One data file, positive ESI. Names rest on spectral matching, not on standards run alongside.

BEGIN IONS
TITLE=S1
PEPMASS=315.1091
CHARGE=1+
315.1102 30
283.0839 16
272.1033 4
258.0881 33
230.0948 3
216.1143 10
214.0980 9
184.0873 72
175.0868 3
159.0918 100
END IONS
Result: C15H15N4O4+; most likely C15H14N4O4 as [M+H]+. No structure assigned. Class: Pteridines and derivatives. Observed at 4.7 min.
Peak assignments: 159.0918 = C10H11N2+; 184.0873 = C11H10N3+; 214.0980 = C12H12N3O+; 258.0881 = C13H12N3O3+ (loss of C2H3NO); 315.1102 = precursor

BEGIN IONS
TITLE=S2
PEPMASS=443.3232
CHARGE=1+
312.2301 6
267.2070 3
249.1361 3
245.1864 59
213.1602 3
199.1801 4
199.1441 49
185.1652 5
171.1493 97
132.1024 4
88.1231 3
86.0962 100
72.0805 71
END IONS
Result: C22H43N4O5+; most likely C22H42N4O5 as [M+H]+. No structure assigned. Observed at 4.9 min.
Peak assignments: 72.0805 = C4H10N+; 86.0962 = C5H12N+; 171.1493 = C9H19N2O+; 185.1652 = C10H21N2O+; 199.1441 = C10H19N2O2+; 199.1801 = C11H23N2O+; 245.1864 = C12H25N2O3+

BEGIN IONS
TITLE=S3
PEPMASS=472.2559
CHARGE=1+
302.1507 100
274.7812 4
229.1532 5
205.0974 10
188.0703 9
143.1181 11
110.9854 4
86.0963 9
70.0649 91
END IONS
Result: C24H34N5O5+; most likely C24H33N5O5 as [M+H]+. No structure assigned. Observed at 4.9 min.
Structure candidates for C24H33N5O5 [M+H]+, most likely first: 13% CCC(C)C(NC(=O)CN)C(=O)N1CCCC1C(=O)NC(Cc1c[nH]c2ccccc12)C(=O)O (in silico); 9% CC(C)CC(NC(=O)CN)C(=O)N1CCCC1C(=O)NC(Cc1c[nH]c2ccccc12)C(=O)O (in silico); 78% not listed
Peak assignments: 70.0649 = C4H8N+; 86.0963 = C5H12N+; 143.1181 = C7H15N2O+; 188.0703 = C11H10NO2+; 205.0974 = C11H13N2O2+; 302.1507 = C16H20N3O3+

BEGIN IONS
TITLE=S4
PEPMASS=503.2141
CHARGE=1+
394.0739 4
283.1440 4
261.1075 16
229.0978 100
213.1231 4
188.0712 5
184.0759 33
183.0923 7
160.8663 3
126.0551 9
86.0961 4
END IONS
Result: Not annotated. Observed at 5.0 min.

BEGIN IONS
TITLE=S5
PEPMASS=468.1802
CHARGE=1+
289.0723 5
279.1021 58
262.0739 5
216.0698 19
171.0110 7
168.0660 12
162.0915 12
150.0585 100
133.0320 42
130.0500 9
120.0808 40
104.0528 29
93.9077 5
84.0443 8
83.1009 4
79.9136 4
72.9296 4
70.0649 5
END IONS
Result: C21H30N3O7S+; most likely C21H29N3O7S as [M+H]+. No structure assigned. Class: Carboxylic acids and derivatives. Observed at 5.0 min.
Structure candidates for C21H29N3O7S [M+H]+, most likely first: 22% CSCCC(NC(=O)CCC(NC(=O)C(Cc1ccccc1)NC(C)=O)C(=O)O)C(=O)O (in silico); 78% not listed
Peak assignments: 70.0649 = C4H8N+; 84.0443 = C4H6NO+; 104.0528 = C4H10NS+; 120.0808 = C8H10N+; 130.0500 = C5H8NO3+; 133.0320 = C5H9O2S+; 150.0585 = C5H12NO2S+; 162.0915 = C10H12NO+; 168.0660 = C8H10NO3+; 171.0110 = C7H7O3S+; 216.0698 = C9H14NO3S+; 262.0739 = C10H16NO5S+; 279.1021 = C18H15O3+

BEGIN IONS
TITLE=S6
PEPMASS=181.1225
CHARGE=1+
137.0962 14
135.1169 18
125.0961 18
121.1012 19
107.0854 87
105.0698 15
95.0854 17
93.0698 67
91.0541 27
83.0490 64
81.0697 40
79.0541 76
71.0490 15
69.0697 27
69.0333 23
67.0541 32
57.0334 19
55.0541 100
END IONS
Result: Ion formula C11H17O2+; adduct and structure open. Observed at 5.0 min.
Peak assignments: 55.0541 = C4H7+; 57.0334 = C3H5O+; 67.0541 = C5H7+; 69.0333 = C4H5O+; 69.0697 = C5H9+; 71.0490 = C4H7O+; 79.0541 = C6H7+; 81.0697 = C6H9+; 83.0490 = C5H7O+ (loss of C6H10O); 91.0541 = C7H7+ (loss of C4H10O2); 93.0698 = C7H9+ (loss of C4H8O2); 95.0854 = C7H11+ (loss of C4H6O2); 105.0698 = C8H9+ (loss of C3H8O2); 107.0854 = C8H11+ (loss of C3H6O2); 121.1012 = C9H13+ (loss of C2H4O2); 125.0961 = C8H13O+ (loss of C3H4O); 135.1169 = C10H15+ (loss of CH2O2); 137.0962 = C9H13O+ (loss of C2H4O)

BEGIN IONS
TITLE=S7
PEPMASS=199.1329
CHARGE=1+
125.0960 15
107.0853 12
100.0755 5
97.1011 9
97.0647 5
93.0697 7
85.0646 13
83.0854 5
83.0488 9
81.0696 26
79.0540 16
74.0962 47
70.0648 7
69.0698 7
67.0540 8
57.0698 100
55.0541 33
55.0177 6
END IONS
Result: Ion formula C11H19O3+; adduct and structure open. Observed at 5.0 min.
Peak assignments: 55.0177 = C3H3O+; 55.0541 = C4H7+; 57.0698 = C4H9+; 67.0540 = C5H7+; 69.0698 = C5H9+; 79.0540 = C6H7+; 81.0696 = C6H9+; 83.0488 = C5H7O+; 83.0854 = C6H11+; 85.0646 = C5H9O+; 93.0697 = C7H9+; 97.0647 = C6H9O+; 97.1011 = C7H13+; 107.0853 = C8H11+ (loss of C3H8O3); 125.0960 = C8H13O+ (loss of C3H6O2)

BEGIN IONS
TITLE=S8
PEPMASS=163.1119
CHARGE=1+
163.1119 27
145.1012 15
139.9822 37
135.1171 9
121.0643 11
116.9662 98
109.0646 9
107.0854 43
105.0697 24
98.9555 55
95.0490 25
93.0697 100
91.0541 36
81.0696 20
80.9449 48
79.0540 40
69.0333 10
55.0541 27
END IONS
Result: Ion formula C11H15O+; adduct and structure open. Observed at 5.0 min.
Peak assignments: 55.0541 = C4H7+; 69.0333 = C4H5O+ (loss of C7H10); 79.0540 = C6H7+ (loss of C5H8O); 81.0696 = C6H9+ (loss of C5H6O); 91.0541 = C7H7+ (loss of C4H8O); 93.0697 = C7H9+ (loss of C4H6O); 95.0490 = C6H7O+ (loss of C5H8); 105.0697 = C8H9+ (loss of C3H6O); 107.0854 = C8H11+ (loss of C3H4O); 109.0646 = C7H9O+ (loss of C4H6); 121.0643 = C8H9O+ (loss of C3H6); 135.1171 = C10H15+ (loss of CO); 145.1012 = C11H13+ (loss of H2O); 163.1119 = precursor

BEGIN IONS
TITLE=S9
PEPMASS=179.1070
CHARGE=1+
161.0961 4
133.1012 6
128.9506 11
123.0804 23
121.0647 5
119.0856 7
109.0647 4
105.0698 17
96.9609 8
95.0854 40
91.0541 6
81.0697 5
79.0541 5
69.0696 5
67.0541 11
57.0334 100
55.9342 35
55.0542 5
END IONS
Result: Ion formula C11H15O2+; adduct and structure open. Observed at 5.1 min.
Peak assignments: 55.0542 = C4H7+; 57.0334 = C3H5O+; 67.0541 = C5H7+; 69.0696 = C5H9+; 79.0541 = C6H7+; 81.0697 = C6H9+ (loss of C5H6O2); 91.0541 = C7H7+ (loss of C4H8O2); 95.0854 = C7H11+ (loss of C4H4O2); 105.0698 = C8H9+ (loss of C3H6O2); 119.0856 = C9H11+ (loss of C2H4O2); 121.0647 = C8H9O+ (loss of C3H6O); 123.0804 = C8H11O+ (loss of C3H4O); 133.1012 = C10H13+ (loss of CH2O2); 161.0961 = C11H13O+ (loss of H2O)

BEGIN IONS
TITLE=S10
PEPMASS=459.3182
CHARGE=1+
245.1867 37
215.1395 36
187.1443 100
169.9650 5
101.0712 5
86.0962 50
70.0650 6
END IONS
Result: Ion formula C22H43N4O6+; adduct and structure open. Observed at 5.1 min.
Peak assignments: 70.0650 = C4H8N+; 86.0962 = C5H12N+; 101.0712 = C4H9N2O+; 187.1443 = C9H19N2O2+; 215.1395 = C10H19N2O3+; 245.1867 = C12H25N2O3+

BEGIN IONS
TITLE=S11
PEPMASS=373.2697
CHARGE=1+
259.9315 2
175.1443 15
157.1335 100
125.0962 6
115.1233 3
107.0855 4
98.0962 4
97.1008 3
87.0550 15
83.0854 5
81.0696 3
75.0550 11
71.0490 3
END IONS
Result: C19H37N2O5+; most likely C19H36N2O5 as [M+H]+. No structure assigned. Class: Carboxylic acids and derivatives. Observed at 5.2 min.
Peak assignments: 75.0550 = C2H7N2O+; 83.0854 = C6H11+; 87.0550 = C3H7N2O+; 125.0962 = C8H13O+; 157.1335 = C8H17N2O+; 175.1443 = C8H19N2O2+

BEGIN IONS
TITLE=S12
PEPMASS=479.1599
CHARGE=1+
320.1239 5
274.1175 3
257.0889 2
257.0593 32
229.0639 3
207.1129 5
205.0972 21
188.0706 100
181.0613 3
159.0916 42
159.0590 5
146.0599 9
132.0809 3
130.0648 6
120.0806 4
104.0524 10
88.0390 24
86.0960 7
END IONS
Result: C21H27N4O7S+; most likely C21H26N4O7S as [M+H]+. No structure assigned. Observed at 5.2 min.
Structure candidates for C21H26N4O7S [M+H]+, most likely first: 22% CSCCC(NC=O)C(=O)NC(CC(=O)O)C(=O)NC(Cc1c[nH]c2ccccc12)C(=O)O (in silico); 78% not listed
Peak assignments: 86.0960 = C5H12N+; 88.0390 = C3H6NO2+; 104.0524 = C4H10NS+; 130.0648 = C9H8N+; 146.0599 = C9H8NO+; 159.0590 = C6H11N2OS+; 159.0916 = C10H11N2+; 188.0706 = C11H10NO2+; 205.0972 = C11H13N2O2+; 207.1129 = C11H15N2O2+; 320.1239 = C15H18N3O5+

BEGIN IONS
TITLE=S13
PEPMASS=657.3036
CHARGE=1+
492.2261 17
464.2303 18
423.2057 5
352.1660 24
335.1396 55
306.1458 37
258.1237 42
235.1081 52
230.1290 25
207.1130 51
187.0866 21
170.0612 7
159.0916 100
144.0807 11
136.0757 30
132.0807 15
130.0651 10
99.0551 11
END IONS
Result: C35H41N6O7+; most likely C35H40N6O7 as [M+H]+. No structure assigned. Class: Polypeptides. Observed at 5.4 min.
Peak assignments: 99.0551 = C4H7N2O+; 130.0651 = C9H8N+; 132.0807 = C9H10N+; 136.0757 = C8H10NO+; 144.0807 = C10H10N+; 159.0916 = C10H11N2+; 187.0866 = C11H11N2O+; 207.1130 = C11H15N2O2+; 230.1290 = C13H16N3O+; 235.1081 = C12H15N2O3+; 258.1237 = C14H16N3O2+; 306.1458 = C17H22O5+•; 335.1396 = C20H19N2O3+; 352.1660 = C20H22N3O3+; 423.2057 = C28H27N2O2+

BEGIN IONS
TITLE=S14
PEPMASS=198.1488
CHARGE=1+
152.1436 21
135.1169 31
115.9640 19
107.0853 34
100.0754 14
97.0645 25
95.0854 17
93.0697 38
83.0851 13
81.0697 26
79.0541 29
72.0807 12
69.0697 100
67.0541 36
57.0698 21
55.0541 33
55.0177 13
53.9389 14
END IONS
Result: Ion formula C11H20NO2+; adduct and structure open. Observed at 5.4 min.
Peak assignments: 55.0177 = C3H3O+; 55.0541 = C4H7+; 57.0698 = C4H9+; 67.0541 = C5H7+; 69.0697 = C5H9+; 72.0807 = C4H10N+; 79.0541 = C6H7+; 81.0697 = C6H9+; 83.0851 = C6H11+; 93.0697 = C7H9+; 95.0854 = C7H11+; 97.0645 = C6H9O+; 100.0754 = C5H10NO+ (loss of C6H10O); 107.0853 = C8H11+ (loss of C3H9NO2); 135.1169 = C10H15+ (loss of CH5NO2); 152.1436 = C10H18N+ (loss of CH2O2)

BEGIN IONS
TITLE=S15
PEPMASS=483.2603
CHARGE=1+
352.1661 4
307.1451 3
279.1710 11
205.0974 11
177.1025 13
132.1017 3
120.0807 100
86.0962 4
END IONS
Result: C26H35N4O5+; most likely C26H34N4O5 as [M+H]+. No structure assigned. Observed at 5.5 min.
Peak assignments: 86.0962 = C5H12N+; 120.0807 = C8H10N+; 177.1025 = C10H13N2O+; 205.0974 = C11H13N2O2+; 279.1710 = C15H23N2O3+

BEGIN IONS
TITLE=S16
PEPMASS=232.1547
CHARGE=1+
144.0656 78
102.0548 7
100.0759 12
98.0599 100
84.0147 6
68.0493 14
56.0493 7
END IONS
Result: Ion formula C11H22NO4+; adduct and structure open. Observed at 5.8 min.
Peak assignments: 56.0493 = C3H6N+; 68.0493 = C4H6N+; 98.0599 = C5H8NO+; 100.0759 = C5H10NO+; 102.0548 = C4H8NO2+; 144.0656 = C6H10NO3+ (loss of C5H12O)

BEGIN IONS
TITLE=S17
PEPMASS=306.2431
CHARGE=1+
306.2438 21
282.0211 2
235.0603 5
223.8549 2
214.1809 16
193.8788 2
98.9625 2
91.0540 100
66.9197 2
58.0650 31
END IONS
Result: C19H32NO2+; most likely C19H32NO2 as [M]+. No structure assigned. Observed at 5.8 min.
Structure candidates for C19H32NO2 [M]+, most likely first: 21% C[N+](C)(CCCCCCCCCC(=O)O)Cc1ccccc1 (in silico); 79% not listed
Peak assignments: 58.0650 = C3H8N+; 91.0540 = C7H7+; 214.1809 = C12H24NO2+ (loss of C7H8); 306.2438 = precursor

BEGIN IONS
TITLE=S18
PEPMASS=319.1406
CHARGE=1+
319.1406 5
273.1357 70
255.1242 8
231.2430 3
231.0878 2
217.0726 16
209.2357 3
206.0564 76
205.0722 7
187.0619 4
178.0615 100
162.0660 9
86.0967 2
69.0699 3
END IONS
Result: C15H19N4O4+; most likely C15H18N4O4 as [M+H]+. No structure assigned. Class: Carboxylic acids and derivatives. Observed at 5.9 min.
Structure candidates for C15H18N4O4 [M+H]+, most likely first: 15% CCC(C)C(NC(=O)c1ccc2nc(C)[nH]c(=O)c2n1)C(=O)O (in silico); 85% not listed
Peak assignments: 162.0660 = C8H8N3O+; 178.0615 = C8H8N3O2+; 187.0619 = C9H7N4O+; 205.0722 = C9H9N4O2+; 206.0564 = C9H8N3O3+; 217.0726 = C10H9N4O2+; 255.1242 = C14H15N4O+ (loss of CH2O2 + H2O); 319.1406 = precursor

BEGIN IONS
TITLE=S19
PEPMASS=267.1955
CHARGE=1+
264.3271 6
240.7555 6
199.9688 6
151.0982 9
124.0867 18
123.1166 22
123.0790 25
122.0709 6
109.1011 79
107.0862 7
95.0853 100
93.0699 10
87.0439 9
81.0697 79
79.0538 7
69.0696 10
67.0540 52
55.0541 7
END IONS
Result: Ion formula C16H27O3+; adduct and structure open. Observed at 6.1 min.
Peak assignments: 55.0541 = C4H7+; 67.0540 = C5H7+; 69.0696 = C5H9+; 79.0538 = C6H7+; 81.0697 = C6H9+; 87.0439 = C4H7O2+; 93.0699 = C7H9+; 95.0853 = C7H11+; 107.0862 = C8H11+; 109.1011 = C8H13+; 123.1166 = C9H15+

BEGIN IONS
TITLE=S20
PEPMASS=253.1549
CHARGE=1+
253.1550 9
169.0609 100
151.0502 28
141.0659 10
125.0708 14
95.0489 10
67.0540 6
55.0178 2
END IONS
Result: C13H21N2O3+; most likely C13H20N2O3 as [M+H]+. No structure assigned. Observed at 6.5 min.
Peak assignments: 67.0540 = C5H7+; 95.0489 = C6H7O+; 125.0708 = C6H9N2O+; 141.0659 = C6H9N2O2+; 151.0502 = C7H7N2O2+; 169.0609 = C7H9N2O3+ (loss of C6H12); 253.1550 = precursor

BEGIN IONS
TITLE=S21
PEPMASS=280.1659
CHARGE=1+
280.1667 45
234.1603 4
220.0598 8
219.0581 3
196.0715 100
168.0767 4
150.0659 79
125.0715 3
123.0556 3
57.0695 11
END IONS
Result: C14H22N3O3+; most likely C14H21N3O3 as [M+H]+. No structure assigned. Observed at 6.5 min.
Peak assignments: 57.0695 = C4H9+; 150.0659 = C7H8N3O+; 168.0767 = C7H10N3O2+; 196.0715 = C8H10N3O3+ (loss of C6H12); 280.1667 = precursor

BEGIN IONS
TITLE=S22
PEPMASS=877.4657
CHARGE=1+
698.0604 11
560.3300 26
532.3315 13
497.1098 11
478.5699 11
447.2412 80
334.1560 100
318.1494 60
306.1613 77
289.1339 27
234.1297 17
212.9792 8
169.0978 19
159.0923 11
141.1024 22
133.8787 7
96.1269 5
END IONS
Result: No confident match or formula. Observed at 6.8 min.

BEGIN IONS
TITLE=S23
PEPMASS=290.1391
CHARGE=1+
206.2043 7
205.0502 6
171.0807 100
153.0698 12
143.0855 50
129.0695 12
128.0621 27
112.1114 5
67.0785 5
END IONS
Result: Ion formula C16H20NO4+; adduct and structure open. Observed at 6.9 min.
Peak assignments: 112.1114 = C7H14N+; 128.0621 = C10H8+•; 129.0695 = C10H9+; 143.0855 = C11H11+; 153.0698 = C12H9+; 171.0807 = C12H11O+; 205.0502 = C11H9O4+ (loss of C5H11N)

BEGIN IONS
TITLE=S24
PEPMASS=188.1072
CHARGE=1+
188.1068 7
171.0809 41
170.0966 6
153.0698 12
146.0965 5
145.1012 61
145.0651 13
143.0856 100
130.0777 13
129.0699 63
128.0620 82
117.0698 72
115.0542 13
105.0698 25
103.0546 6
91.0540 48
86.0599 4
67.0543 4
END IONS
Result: Ion formula C12H14NO+; adduct and structure open. Observed at 7.0 min.
Peak assignments: 67.0543 = C5H7+; 86.0599 = C4H8NO+; 91.0540 = C7H7+ (loss of C5H7NO); 103.0546 = C8H7+ (loss of C4H7NO); 105.0698 = C8H9+ (loss of C4H5NO); 115.0542 = C9H7+ (loss of C3H7NO); 117.0698 = C9H9+ (loss of C3H5NO); 128.0620 = C10H8+•; 129.0699 = C10H9+ (loss of C2H5NO); 130.0777 = C10H10+•; 143.0856 = C11H11+ (loss of CH3NO); 145.0651 = C10H9O+ (loss of C2H5N); 145.1012 = C11H13+ (loss of HNCO); 146.0965 = C10H12N+ (loss of C2H2O); 153.0698 = C12H9+ (loss of H2O + NH3); 170.0966 = C12H12N+ (loss of H2O); 171.0809 = C12H11O+ (loss of NH3); 188.1068 = precursor

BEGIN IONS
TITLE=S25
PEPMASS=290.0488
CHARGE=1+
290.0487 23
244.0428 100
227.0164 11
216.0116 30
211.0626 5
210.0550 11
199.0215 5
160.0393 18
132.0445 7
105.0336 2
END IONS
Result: C14H12NO4S+; most likely C14H11NO4S as [M+H]+. No structure assigned. Observed at 7.0 min.
Peak assignments: 132.0445 = C8H6NO+; 160.0393 = C9H6NO2+; 199.0215 = C12H7OS+ (loss of C2H5NO3); 210.0550 = C13H8NO2+ (loss of CH4O2S); 216.0116 = C11H6NO2S+ (loss of C3H6O2); 227.0164 = C13H7O2S+ (loss of CH5NO2); 244.0428 = C13H10NO2S+ (loss of CH2O2); 290.0487 = precursor

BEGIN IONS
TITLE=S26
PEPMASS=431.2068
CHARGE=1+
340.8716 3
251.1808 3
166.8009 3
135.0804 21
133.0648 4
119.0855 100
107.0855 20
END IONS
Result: Ion formula C24H31O7+; adduct and structure open. Observed at 7.2 min.
Peak assignments: 107.0855 = C8H11+; 119.0855 = C9H11+; 133.0648 = C9H9O+; 135.0804 = C9H11O+

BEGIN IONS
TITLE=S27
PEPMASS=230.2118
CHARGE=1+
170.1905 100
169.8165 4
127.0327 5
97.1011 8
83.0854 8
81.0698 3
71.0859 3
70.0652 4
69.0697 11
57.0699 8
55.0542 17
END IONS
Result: C13H28NO2+; most likely C13H27NO2 as [M+H]+. No structure assigned. Class: Carboxylic acids and derivatives. Observed at 7.4 min.
Peak assignments: 55.0542 = C4H7+; 57.0699 = C4H9+; 69.0697 = C5H9+; 83.0854 = C6H11+; 97.1011 = C7H13+; 170.1905 = C11H24N+ (loss of C2H4O2)

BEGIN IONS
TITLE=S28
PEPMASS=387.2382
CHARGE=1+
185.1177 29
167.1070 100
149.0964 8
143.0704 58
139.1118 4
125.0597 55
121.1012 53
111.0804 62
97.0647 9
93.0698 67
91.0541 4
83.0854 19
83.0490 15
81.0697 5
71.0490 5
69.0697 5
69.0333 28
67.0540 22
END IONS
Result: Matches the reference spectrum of 2-[5-[2-[2-[5-(2-hydroxypropyl)oxolan-2-yl]propanoyloxy]propyl]oxolan-2-yl]propanoic acid. Formula C20H34O7, ion [M+H]+, structure CC(O)CC1CCC(C(C)C(=O)OC(C)CC2CCC(C(C)C(=O)O)O2)O1. Regioisomers cannot be ruled out by MS2. Observed at 7.8 min.
Peak assignments: 67.0540 = C5H7+; 69.0333 = C4H5O+; 69.0697 = C5H9+; 71.0490 = C4H7O+; 81.0697 = C6H9+; 83.0490 = C5H7O+; 83.0854 = C6H11+; 93.0698 = C7H9+; 97.0647 = C6H9O+; 111.0804 = C7H11O+; 121.1012 = C9H13+; 125.0597 = C7H9O2+; 139.1118 = C9H15O+; 143.0704 = C7H11O3+ (*C1CCC(C(C)C(=O)O)O1); 149.0964 = C10H13O+; 167.1070 = C10H15O2+; 185.1177 = C10H17O3+

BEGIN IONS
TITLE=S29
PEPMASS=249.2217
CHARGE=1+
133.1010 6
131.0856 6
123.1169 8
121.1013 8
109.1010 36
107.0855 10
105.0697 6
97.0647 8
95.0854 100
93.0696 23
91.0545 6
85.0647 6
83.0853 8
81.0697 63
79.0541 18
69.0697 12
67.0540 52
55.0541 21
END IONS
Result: Ion formula C17H29O+; adduct and structure open. Observed at 7.9 min.
Peak assignments: 55.0541 = C4H7+; 67.0540 = C5H7+; 69.0697 = C5H9+; 79.0541 = C6H7+; 81.0697 = C6H9+; 83.0853 = C6H11+; 85.0647 = C5H9O+; 91.0545 = C7H7+; 93.0696 = C7H9+; 95.0854 = C7H11+; 97.0647 = C6H9O+; 105.0697 = C8H9+; 107.0855 = C8H11+; 109.1010 = C8H13+; 121.1013 = C9H13+; 123.1169 = C9H15+; 131.0856 = C10H11+; 133.1010 = C10H13+

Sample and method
Species: Amycolatopsis japonicum
MS platform: Orbitrap ID-X
Preparation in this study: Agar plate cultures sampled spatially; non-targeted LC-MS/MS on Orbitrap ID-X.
Genotype: EDDS gene deletion mutant
Setting: agar plate
Title: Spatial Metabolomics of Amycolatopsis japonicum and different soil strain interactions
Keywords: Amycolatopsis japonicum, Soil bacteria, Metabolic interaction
